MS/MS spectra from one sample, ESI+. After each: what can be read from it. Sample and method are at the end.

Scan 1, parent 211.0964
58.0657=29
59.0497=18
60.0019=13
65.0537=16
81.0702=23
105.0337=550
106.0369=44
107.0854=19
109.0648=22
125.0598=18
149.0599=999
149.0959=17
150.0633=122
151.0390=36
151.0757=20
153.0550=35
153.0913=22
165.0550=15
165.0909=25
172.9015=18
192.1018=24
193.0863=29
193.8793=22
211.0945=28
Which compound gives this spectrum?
Likely formula C11H14O4 ([M+H]+, ion C11H15O4+). Class: Benzene and substituted derivatives. Estimated probability 0.98. Observed at 135 s.
Peak assignments: 105.0337 = C7H5O+; 149.0599 = C9H9O2+ (loss of C2H6O2); 211.0945 = precursor
Chance of each structure for C11H14O4 [M+H]+: 2-(2-Hydroxyethoxy)ethyl benzoate, O=C(OCCOCCO)c1ccccc1 0.56; other 0.44

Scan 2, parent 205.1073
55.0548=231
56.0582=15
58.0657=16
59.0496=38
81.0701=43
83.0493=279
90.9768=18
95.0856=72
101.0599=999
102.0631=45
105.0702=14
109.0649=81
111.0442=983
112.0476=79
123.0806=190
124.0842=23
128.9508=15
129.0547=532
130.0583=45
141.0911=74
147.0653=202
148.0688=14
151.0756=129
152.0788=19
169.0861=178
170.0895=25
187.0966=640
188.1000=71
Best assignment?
Level 3: related to the [M+H]+ ion of adipic acid, O=C(O)CCCCC(=O)O, with +C3H6O (+58.0419 Da). Ion C9H17O5+, neutral C9H16O5. The link is tentative. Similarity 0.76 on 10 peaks. Observed at 130 s.
Peak assignments: 55.0548 = C4H7+; 59.0496 = C3H7O+; 83.0493 = C5H7O+; 101.0599 = C5H9O2+; 111.0442 = C6H7O2+ (loss of C3H10O3); 129.0547 = C6H9O3+ (loss of C3H8O2); 141.0911 = C8H13O2+ (loss of CH2O2 + H2O); 147.0653 = C6H11O4+ (loss of C3H6O); 169.0861 = C9H13O3+ (loss of 2 H2O); 187.0966 = C9H15O4+ (loss of H2O)

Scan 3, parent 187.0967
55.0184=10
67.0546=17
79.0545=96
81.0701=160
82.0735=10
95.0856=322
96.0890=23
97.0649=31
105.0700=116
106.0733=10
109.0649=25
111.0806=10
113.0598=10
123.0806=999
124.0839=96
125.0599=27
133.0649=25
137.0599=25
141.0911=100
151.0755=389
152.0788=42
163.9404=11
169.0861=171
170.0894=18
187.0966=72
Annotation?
Likely formula C9H14O4 ([M+H]+, ion C9H15O4+). Estimated probability 0.83. Observed at 125 s.
Peak assignments: 79.0545 = C6H7+; 81.0701 = C6H9+; 95.0856 = C7H11+ (loss of C2H4O4); 105.0700 = C8H9+ (loss of CH6O4); 123.0806 = C8H11O+ (loss of CH2O2 + H2O); 141.0911 = C8H13O2+ (loss of CH2O2); 151.0755 = C9H11O2+ (loss of 2 H2O); 169.0861 = C9H13O3+ (loss of H2O); 187.0966 = precursor

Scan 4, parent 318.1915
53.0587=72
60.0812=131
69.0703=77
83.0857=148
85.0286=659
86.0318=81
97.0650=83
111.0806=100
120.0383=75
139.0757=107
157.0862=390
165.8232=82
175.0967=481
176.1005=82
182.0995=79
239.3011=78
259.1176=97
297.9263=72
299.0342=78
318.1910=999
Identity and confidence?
acylcarnitine; CAR 8:1;O2; C15H27NO6; [M+H]+. Observed at 127 s.
Peak assignments: 60.0812 = C3H10N+; 69.0703 = C5H9+; 83.0857 = C6H11+; 85.0286 = C4H5O2+; 97.0650 = C6H9O+; 111.0806 = C7H11O+; 139.0757 = C8H11O2+; 157.0862 = C8H13O3+; 175.0967 = C8H15O4+; 259.1176 = C12H19O6+ (loss of C3H9N); 318.1910 = precursor

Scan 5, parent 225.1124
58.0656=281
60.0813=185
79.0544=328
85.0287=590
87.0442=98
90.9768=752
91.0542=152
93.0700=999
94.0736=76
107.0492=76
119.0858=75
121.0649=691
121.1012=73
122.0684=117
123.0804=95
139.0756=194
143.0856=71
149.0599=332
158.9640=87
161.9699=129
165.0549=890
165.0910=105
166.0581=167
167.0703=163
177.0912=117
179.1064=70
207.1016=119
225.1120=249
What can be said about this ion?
Likely formula C12H16O4 ([M+H]+, ion C12H17O4+). Estimated probability 0.90. Observed at 137 s.
Peak assignments: 79.0544 = C6H7+; 85.0287 = C4H5O2+; 87.0442 = C4H7O2+; 91.0542 = C7H7+; 93.0700 = C7H9+; 107.0492 = C7H7O+; 119.0858 = C9H11+; 121.0649 = C8H9O+; 121.1012 = C9H13+; 123.0804 = C8H11O+; 139.0756 = C8H11O2+ (loss of C4H6O2); 143.0856 = C11H11+ (loss of CH6O4); 149.0599 = C9H9O2+ (loss of C3H8O2); 165.0549 = C9H9O3+ (loss of C3H8O); 165.0910 = C10H13O2+ (loss of C2H4O2); 167.0703 = C9H11O3+ (loss of C3H6O); 177.0912 = C11H13O2+ (loss of CH4O2); 179.1064 = C11H15O2+ (loss of CH2O2); 207.1016 = C12H15O3+ (loss of H2O); 225.1120 = precursor

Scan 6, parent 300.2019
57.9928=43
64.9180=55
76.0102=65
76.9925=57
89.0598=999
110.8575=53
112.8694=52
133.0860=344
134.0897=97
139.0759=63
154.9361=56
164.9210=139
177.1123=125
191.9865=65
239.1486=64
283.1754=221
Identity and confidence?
Hexaethylene glycol, OCCOCCOCCOCCOCCOCCO; C12H26O7, [M+NH4]+. No standard was run. Class: Organooxygen compounds. Estimated probability 0.94. Observed at 123 s.
Peak assignments: 89.0598 = C4H9O2+ from *CCOCCO; 133.0860 = C6H13O3+ from *CCOCCOCCO; 139.0759 = C8H11O2+; 239.1486 = C10H23O6+ from *OCCOCCOCCOCCOCCO; 283.1754 = C12H27O7+ (loss of NH3)
Chance of each structure for C12H26O7 [M+NH4]+: Hexaethylene glycol, OCCOCCOCCOCCOCCOCCO 0.94; other 0.06

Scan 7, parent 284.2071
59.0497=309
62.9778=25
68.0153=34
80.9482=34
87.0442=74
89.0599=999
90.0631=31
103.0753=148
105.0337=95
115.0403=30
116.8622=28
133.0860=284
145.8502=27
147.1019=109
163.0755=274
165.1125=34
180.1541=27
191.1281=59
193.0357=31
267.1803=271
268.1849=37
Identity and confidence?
Likely formula C12H26O6 ([M+NH4]+, ion C12H30NO6+). Class: Organooxygen compounds. Estimated probability 0.97. Observed at 134 s.
Peak assignments: 59.0497 = C3H7O+; 87.0442 = C4H7O2+; 89.0599 = C4H9O2+; 103.0753 = C5H11O2+; 105.0337 = C7H5O+; 133.0860 = C6H13O3+; 147.1019 = C7H15O3+; 191.1281 = C9H19O4+ (loss of C3H11NO2); 267.1803 = C12H27O6+ (loss of NH3)
Chance of each structure for C12H26O6 [M+NH4]+: CC(CO)OCC(C)OCCOCCOCCO (in silico) 0.05; CC(O)COC(C)COCCOCCOCCO (in silico) 0.05; COCCOCCOCCOCCOC(C)CO 0.03; other 0.87

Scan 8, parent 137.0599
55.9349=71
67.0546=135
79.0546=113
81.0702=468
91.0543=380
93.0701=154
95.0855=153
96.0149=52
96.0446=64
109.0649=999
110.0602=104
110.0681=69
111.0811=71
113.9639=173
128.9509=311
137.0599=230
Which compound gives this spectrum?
The ion is C8H9O2+. Estimated probability 1.00. Observed at 126 s.
Peak assignments: 67.0546 = C5H7+ (loss of C3H2O2); 79.0546 = C6H7+ (loss of C2H2O2); 81.0702 = C6H9+ (loss of C2O2); 91.0543 = C7H7+ (loss of CH2O2); 93.0701 = C7H9+ (loss of CO2); 109.0649 = C7H9O+ (loss of CO); 137.0599 = precursor

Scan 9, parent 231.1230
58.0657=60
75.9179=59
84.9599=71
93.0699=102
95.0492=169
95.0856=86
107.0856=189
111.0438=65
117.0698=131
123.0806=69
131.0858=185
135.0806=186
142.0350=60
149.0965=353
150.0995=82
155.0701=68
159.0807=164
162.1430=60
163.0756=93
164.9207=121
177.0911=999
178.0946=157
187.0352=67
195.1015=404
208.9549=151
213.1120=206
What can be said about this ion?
Likely formula C11H18O5 ([M+H]+, ion C11H19O5+). Estimated probability 0.92. Observed at 117 s.
Peak assignments: 93.0699 = C7H9+; 95.0492 = C6H7O+; 95.0856 = C7H11+; 107.0856 = C8H11+; 111.0438 = C6H7O2+; 117.0698 = C9H9+; 123.0806 = C8H11O+; 131.0858 = C10H11+; 135.0806 = C9H11O+ (loss of C2H8O4); 149.0965 = C10H13O+ (loss of CH6O4); 155.0701 = C8H11O3+ (loss of C3H8O2); 159.0807 = C11H11O+ (loss of H8O4); 163.0756 = C10H11O2+ (loss of CH8O3); 177.0911 = C11H13O2+ (loss of 3 H2O); 195.1015 = C11H15O3+ (loss of 2 H2O); 213.1120 = C11H17O4+ (loss of H2O)

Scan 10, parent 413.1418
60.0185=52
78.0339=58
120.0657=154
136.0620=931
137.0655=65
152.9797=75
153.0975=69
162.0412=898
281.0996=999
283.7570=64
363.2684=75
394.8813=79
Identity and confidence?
Tentative: N6-Threonylcarbamoyladenosine (C15H20N6O8, [M+H]+), CC(O)C(NC(=O)Nc1ncnc2c1ncn2C1OC(CO)C(O)C1O)C(=O)O, or a close isomer. Class: Purine nucleosides. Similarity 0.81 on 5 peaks. Observed at 119 s.
Peak assignments: 120.0657 = C4H10NO3+; 136.0620 = C5H6N5+; 162.0412 = C6H4N5O+; 281.0996 = C10H13N6O4+

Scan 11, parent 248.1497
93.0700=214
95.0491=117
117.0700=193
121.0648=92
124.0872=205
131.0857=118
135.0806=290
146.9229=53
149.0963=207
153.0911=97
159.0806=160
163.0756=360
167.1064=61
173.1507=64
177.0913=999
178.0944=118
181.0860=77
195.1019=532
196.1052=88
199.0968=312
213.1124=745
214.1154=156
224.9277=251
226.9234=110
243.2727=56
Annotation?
Likely formula C11H18O5 ([M+NH4]+, ion C11H22NO5+). Estimated probability 0.99. Observed at 119 s.
Peak assignments: 93.0700 = C7H9+; 95.0491 = C6H7O+; 117.0700 = C9H9+; 121.0648 = C8H9O+; 131.0857 = C10H11+; 135.0806 = C9H11O+; 149.0963 = C10H13O+ (loss of CH9NO4); 153.0911 = C9H13O2+ (loss of C2H9NO3); 159.0806 = C11H11O+ (loss of H11NO4); 163.0756 = C10H11O2+ (loss of CH11NO3); 167.1064 = C10H15O2+ (loss of CH7NO3); 177.0913 = C11H13O2+ (loss of H9NO3); 181.0860 = C10H13O3+ (loss of CH9NO2); 195.1019 = C11H15O3+ (loss of 2 H2O + NH3); 199.0968 = C10H15O4+ (loss of CH7NO); 213.1124 = C11H17O4+ (loss of H2O + NH3)

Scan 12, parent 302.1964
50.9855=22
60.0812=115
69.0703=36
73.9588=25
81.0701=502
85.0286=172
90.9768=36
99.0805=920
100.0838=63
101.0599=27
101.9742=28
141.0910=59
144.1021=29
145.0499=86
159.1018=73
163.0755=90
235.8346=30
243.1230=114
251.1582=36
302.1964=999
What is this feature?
Likely formula C15H27NO5 ([M+H]+, ion C15H28NO5+). Estimated probability 0.93. Observed at 136 s.
Peak assignments: 60.0812 = C3H10N+; 81.0701 = C6H9+; 85.0286 = C4H5O2+; 99.0805 = C6H11O+; 141.0910 = C8H13O2+; 145.0499 = C6H9O4+; 159.1018 = C8H15O3+; 163.0755 = C10H11O2+; 243.1230 = C12H19O5+ (loss of C3H9N); 302.1964 = precursor
Chance of each structure for C15H27NO5 [M+H]+: CC1CCCC(CC(=O)OC(CC(=O)[O-])C[N+](C)(C)C)O1 (in silico) 0.12; CCC1CCC(CC(=O)OC(CC(=O)[O-])C[N+](C)(C)C)O1 (in silico) 0.03; other 0.85

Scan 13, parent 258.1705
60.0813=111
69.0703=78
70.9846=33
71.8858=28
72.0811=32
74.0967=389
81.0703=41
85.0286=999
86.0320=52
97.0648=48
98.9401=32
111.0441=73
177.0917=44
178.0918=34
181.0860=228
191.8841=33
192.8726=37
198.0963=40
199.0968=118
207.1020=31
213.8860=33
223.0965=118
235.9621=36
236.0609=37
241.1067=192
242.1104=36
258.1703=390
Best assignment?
Lipid: CAR 6:1 (C13H23NO4, [M+H]+). Double-bond position and branching are not determined. Observed at 129 s.
Peak assignments: 60.0813 = C3H10N+; 69.0703 = C5H9+; 74.0967 = C4H12N+; 81.0703 = C6H9+; 85.0286 = C4H5O2+; 97.0648 = C6H9O+; 111.0441 = C6H7O2+; 177.0917 = C11H13O2+ (loss of C2H11NO2); 181.0860 = C10H13O3+ (loss of C3H11NO); 199.0968 = C10H15O4+ (loss of C3H9N); 258.1703 = precursor

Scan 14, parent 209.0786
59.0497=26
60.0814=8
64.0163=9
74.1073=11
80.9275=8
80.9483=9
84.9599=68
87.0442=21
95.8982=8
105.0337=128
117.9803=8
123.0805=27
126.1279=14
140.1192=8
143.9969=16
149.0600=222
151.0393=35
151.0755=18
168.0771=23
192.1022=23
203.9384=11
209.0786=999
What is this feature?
The ion is C9H14NaO4+. Another ion of the same compound would help confirm this. Estimated probability 0.97. Observed at 136 s.
Peak assignments: 59.0497 = C3H7O+; 87.0442 = C4H7O2+; 105.0337 = C7H5O+; 123.0805 = C8H11O+ (loss of CH3NaO3); 149.0600 = C9H9O2+ (loss of H5NaO2); 151.0755 = C9H11O2+ (loss of H3NaO2); 209.0786 = precursor

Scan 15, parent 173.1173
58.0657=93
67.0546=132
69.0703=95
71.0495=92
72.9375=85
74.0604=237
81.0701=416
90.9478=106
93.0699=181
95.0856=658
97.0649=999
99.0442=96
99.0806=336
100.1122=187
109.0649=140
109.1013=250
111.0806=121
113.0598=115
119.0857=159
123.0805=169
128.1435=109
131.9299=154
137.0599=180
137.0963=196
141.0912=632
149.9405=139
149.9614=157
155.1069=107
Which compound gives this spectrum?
The ion is C9H17O3+. Estimated probability 0.99. Observed at 124 s.
Peak assignments: 67.0546 = C5H7+; 69.0703 = C5H9+; 71.0495 = C4H7O+; 81.0701 = C6H9+ (loss of C3H8O3); 93.0699 = C7H9+ (loss of C2H8O3); 95.0856 = C7H11+ (loss of C2H6O3); 97.0649 = C6H9O+ (loss of C3H8O2); 99.0442 = C5H7O2+ (loss of C4H10O); 99.0806 = C6H11O+ (loss of C3H6O2); 109.0649 = C7H9O+ (loss of C2H8O2); 109.1013 = C8H13+ (loss of CH2O2 + H2O); 111.0806 = C7H11O+ (loss of C2H6O2); 113.0598 = C6H9O2+ (loss of C3H8O); 119.0857 = C9H11+ (loss of 3 H2O); 123.0805 = C8H11O+ (loss of CH6O2); 137.0963 = C9H13O+ (loss of 2 H2O); 141.0912 = C8H13O2+ (loss of CH4O); 155.1069 = C9H15O2+ (loss of H2O)

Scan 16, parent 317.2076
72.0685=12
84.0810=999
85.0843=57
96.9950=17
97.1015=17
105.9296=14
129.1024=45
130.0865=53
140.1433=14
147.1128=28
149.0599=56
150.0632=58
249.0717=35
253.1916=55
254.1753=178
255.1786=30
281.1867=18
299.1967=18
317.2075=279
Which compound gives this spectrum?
Likely formula C15H28N2O5 ([M+H]+, ion C15H29N2O5+). Class: Carboxylic acids and derivatives. Estimated probability 0.98. Observed at 134 s.
Peak assignments: 84.0810 = C5H10N+; 129.1024 = C6H13N2O+; 130.0865 = C6H12NO2+; 149.0599 = C9H9O2+; 253.1916 = C14H25N2O2+ (loss of CH2O2 + H2O); 254.1753 = C14H24NO3+ (loss of CH5NO2); 317.2075 = precursor
Chance of each structure for C15H28N2O5 [M+H]+: 9-[[(5S)-5-amino-5-carboxypentyl]amino]-9-oxononanoic acid, NC(CCCCNC(=O)CCCCCCCC(=O)O)C(=O)O 0.34; 9-[[(1S)-5-amino-1-carboxypentyl]amino]-9-oxononanoic acid, NCCCCC(NC(=O)CCCCCCCC(=O)O)C(=O)O (in silico) 0.13; other 0.53

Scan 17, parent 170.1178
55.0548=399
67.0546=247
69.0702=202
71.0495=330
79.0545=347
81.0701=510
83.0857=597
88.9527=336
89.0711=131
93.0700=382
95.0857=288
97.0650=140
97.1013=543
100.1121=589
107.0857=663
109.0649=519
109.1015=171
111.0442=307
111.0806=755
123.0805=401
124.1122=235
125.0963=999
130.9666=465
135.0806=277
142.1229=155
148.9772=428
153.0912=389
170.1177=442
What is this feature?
The ion is C9H16NO2+. Estimated probability 1.00. Observed at 143 s.
Peak assignments: 55.0548 = C4H7+; 67.0546 = C5H7+; 69.0702 = C5H9+; 71.0495 = C4H7O+ (loss of C5H9NO); 79.0545 = C6H7+ (loss of C3H9NO2); 81.0701 = C6H9+ (loss of C3H7NO2); 83.0857 = C6H11+ (loss of C3H5NO2); 93.0700 = C7H9+ (loss of C2H7NO2); 95.0857 = C7H11+ (loss of C2H5NO2); 97.0650 = C6H9O+ (loss of C3H7NO); 97.1013 = C7H13+ (loss of C2H3NO2); 100.1121 = C6H14N+ (loss of C3H2O2); 107.0857 = C8H11+ (loss of CH5NO2); 109.0649 = C7H9O+ (loss of C2H7NO); 109.1015 = C8H13+ (loss of CH3NO2); 111.0442 = C6H7O2+ (loss of C3H9N); 111.0806 = C7H11O+ (loss of C2H5NO); 123.0805 = C8H11O+ (loss of CH5NO); 124.1122 = C8H14N+ (loss of CH2O2); 125.0963 = C8H13O+ (loss of CH3NO); 135.0806 = C9H11O+ (loss of H2O + NH3); 142.1229 = C8H16NO+ (loss of CO); 153.0912 = C9H13O2+ (loss of NH3); 170.1177 = precursor

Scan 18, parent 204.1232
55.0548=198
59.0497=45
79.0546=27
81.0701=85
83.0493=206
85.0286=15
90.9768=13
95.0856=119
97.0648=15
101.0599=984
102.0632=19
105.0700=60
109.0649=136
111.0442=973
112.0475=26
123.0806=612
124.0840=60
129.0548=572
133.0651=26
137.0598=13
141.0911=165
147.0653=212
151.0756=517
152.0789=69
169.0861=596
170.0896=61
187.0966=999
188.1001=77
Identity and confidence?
The ion is C9H18NO4+. Estimated probability 1.00. Observed at 130 s.
Peak assignments: 55.0548 = C4H7+; 59.0497 = C3H7O+; 81.0701 = C6H9+; 83.0493 = C5H7O+; 95.0856 = C7H11+; 101.0599 = C5H9O2+; 105.0700 = C8H9+ (loss of CH9NO4); 109.0649 = C7H9O+ (loss of C2H9NO3); 111.0442 = C6H7O2+ (loss of C3H11NO2); 123.0806 = C8H11O+ (loss of CH7NO3); 129.0548 = C6H9O3+ (loss of C3H9NO); 141.0911 = C8H13O2+ (loss of CH5NO2); 147.0653 = C6H11O4+ (loss of C3H7N); 151.0756 = C9H11O2+ (loss of 2 H2O + NH3); 169.0861 = C9H13O3+ (loss of H2O + NH3); 187.0966 = C9H15O4+ (loss of NH3)

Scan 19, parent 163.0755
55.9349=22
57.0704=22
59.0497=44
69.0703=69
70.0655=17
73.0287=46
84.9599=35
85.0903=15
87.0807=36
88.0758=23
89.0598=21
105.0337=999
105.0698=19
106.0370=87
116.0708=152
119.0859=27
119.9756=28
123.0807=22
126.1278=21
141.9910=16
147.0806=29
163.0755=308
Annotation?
The ion is C10H11O2+. Estimated probability 1.00. Observed at 141 s.
Peak assignments: 59.0497 = C3H7O+; 73.0287 = C3H5O2+ (loss of C7H6); 105.0337 = C7H5O+ (loss of C3H6O); 163.0755 = precursor
Chance of each structure for C10H10O2 [M+H]+: Benzoylacetone, CC(=O)CC(=O)c1ccccc1 0.29; Allyl benzoate, C=CCOC(=O)c1ccccc1 0.10; other 0.61

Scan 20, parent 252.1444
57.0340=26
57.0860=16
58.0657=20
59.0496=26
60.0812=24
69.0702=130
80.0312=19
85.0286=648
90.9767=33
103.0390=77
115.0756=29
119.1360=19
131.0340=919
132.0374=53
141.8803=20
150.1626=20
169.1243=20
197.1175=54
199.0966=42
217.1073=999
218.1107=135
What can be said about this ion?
Likely formula C10H18O6 ([M+NH4]+, ion C10H22NO6+). Estimated probability 0.99. Observed at 121 s.
Peak assignments: 69.0702 = C5H9+; 85.0286 = C4H5O2+; 103.0390 = C4H7O3+; 131.0340 = C5H7O4+; 199.0966 = C10H15O4+ (loss of 2 H2O + NH3); 217.1073 = C10H17O5+ (loss of H2O + NH3)

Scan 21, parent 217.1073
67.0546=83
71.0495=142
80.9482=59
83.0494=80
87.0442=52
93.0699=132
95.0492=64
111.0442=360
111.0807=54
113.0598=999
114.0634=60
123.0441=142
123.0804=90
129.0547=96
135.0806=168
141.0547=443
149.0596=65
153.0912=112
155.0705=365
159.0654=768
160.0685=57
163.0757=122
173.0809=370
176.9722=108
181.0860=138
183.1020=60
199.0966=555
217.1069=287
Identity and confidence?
The ion is C10H17O5+. Estimated probability 0.96. Observed at 117 s.
Peak assignments: 67.0546 = C5H7+; 71.0495 = C4H7O+; 83.0494 = C5H7O+; 87.0442 = C4H7O2+; 93.0699 = C7H9+; 95.0492 = C6H7O+; 111.0442 = C6H7O2+; 111.0807 = C7H11O+; 113.0598 = C6H9O2+; 123.0441 = C7H7O2+ (loss of C3H10O3); 123.0804 = C8H11O+ (loss of C2H6O4); 129.0547 = C6H9O3+ (loss of C4H8O2); 135.0806 = C9H11O+ (loss of CH6O4); 141.0547 = C7H9O3+ (loss of C3H8O2); 149.0596 = C9H9O2+ (loss of CH8O3); 153.0912 = C9H13O2+ (loss of CH2O2 + H2O); 155.0705 = C8H11O3+ (loss of C2H6O2); 159.0654 = C7H11O4+ (loss of C3H6O); 163.0757 = C10H11O2+ (loss of 3 H2O); 173.0809 = C8H13O4+ (loss of C2H4O); 181.0860 = C10H13O3+ (loss of 2 H2O); 199.0966 = C10H15O4+ (loss of H2O); 217.1069 = precursor

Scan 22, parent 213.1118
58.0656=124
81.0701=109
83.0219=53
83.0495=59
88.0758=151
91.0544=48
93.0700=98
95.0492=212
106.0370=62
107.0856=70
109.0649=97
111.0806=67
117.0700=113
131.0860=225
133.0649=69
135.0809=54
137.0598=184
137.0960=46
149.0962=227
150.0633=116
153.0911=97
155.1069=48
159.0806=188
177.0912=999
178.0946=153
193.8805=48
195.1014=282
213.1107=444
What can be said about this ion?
The ion is C11H17O4+. Estimated probability 1.00. Observed at 126 s.
Peak assignments: 81.0701 = C6H9+; 83.0495 = C5H7O+; 91.0544 = C7H7+; 93.0700 = C7H9+; 95.0492 = C6H7O+; 107.0856 = C8H11+; 109.0649 = C7H9O+; 111.0806 = C7H11O+; 117.0700 = C9H9+ (loss of C2H8O4); 131.0860 = C10H11+ (loss of CH6O4); 133.0649 = C9H9O+ (loss of C2H8O3); 135.0809 = C9H11O+ (loss of C2H6O3); 137.0598 = C8H9O2+ (loss of C3H8O2); 137.0960 = C9H13O+ (loss of C2H4O3); 149.0962 = C10H13O+ (loss of CH2O2 + H2O); 153.0911 = C9H13O2+ (loss of C2H4O2); 155.1069 = C9H15O2+ (loss of C2H2O2); 159.0806 = C11H11O+ (loss of 3 H2O); 177.0912 = C11H13O2+ (loss of 2 H2O); 195.1014 = C11H15O3+ (loss of H2O); 213.1107 = precursor

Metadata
Species: Mus musculus
MS platform: Q Exactive
Preparation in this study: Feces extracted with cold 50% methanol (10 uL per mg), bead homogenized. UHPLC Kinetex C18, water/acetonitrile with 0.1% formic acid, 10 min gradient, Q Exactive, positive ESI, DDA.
Method: C18 positive mode DDA Q Exactive
Material: serum
Project: Maternal Infant Mouse Antibiotics
Accession: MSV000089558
